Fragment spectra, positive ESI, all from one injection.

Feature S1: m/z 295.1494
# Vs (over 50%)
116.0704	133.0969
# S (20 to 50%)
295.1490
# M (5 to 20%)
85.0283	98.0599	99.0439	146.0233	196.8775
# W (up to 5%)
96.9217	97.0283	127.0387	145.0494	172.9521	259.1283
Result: C11H23N2O7+; most likely C11H22N2O7 as [M+H]+. No structure assigned. (p = 0.78). tR 0.3 min.
Annotated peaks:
85.0283 C4H5O2+
98.0599 C5H8NO+
99.0439 C5H7O2+
116.0704 C5H10NO2+
133.0969 C5H13N2O2+
259.1283 C11H19N2O5+
295.1490 C11H23N2O7+ (precursor)

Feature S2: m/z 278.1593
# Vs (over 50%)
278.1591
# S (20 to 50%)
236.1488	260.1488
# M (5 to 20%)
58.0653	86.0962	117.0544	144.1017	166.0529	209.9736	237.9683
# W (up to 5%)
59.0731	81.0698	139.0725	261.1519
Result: Best ion formula, uncertain: C12H24NO6+. (p = 0.63). tR 0.4 min.
Annotated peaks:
58.0653 C3H8N+
81.0698 C6H9+
86.0962 C5H12N+
117.0544 C5H9O3+
144.1017 C7H14NO2+
236.1488 C10H22NO5+
260.1488 C12H22NO5+
278.1591 C12H24NO6+ (precursor)

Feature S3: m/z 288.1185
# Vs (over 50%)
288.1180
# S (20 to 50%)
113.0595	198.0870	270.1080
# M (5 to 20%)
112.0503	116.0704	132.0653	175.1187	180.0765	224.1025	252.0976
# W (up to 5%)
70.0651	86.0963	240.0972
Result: Ion C11H18N3O6+; neutral C11H17N3O6, RDBE 5; structure open. tR 0.4 min.
Annotated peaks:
70.0651 C4H8N+
86.0963 C5H12N+
112.0503 C4H6N3O+
113.0595 C6H9O2+
116.0704 C5H10NO2+
132.0653 C5H10NO3+
180.0765 C8H10N3O2+
198.0870 C8H12N3O3+
224.1025 C10H14N3O3+
240.0972 C10H14N3O4+
252.0976 C11H14N3O4+
270.1080 C11H16N3O5+
288.1180 C11H18N3O6+ (precursor)

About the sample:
Organism: Alternaria
Instrument: Q Exactive
Sample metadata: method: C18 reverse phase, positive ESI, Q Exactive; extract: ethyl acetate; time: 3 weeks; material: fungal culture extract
Dataset: Chemical and Genetic Fungal Diversity
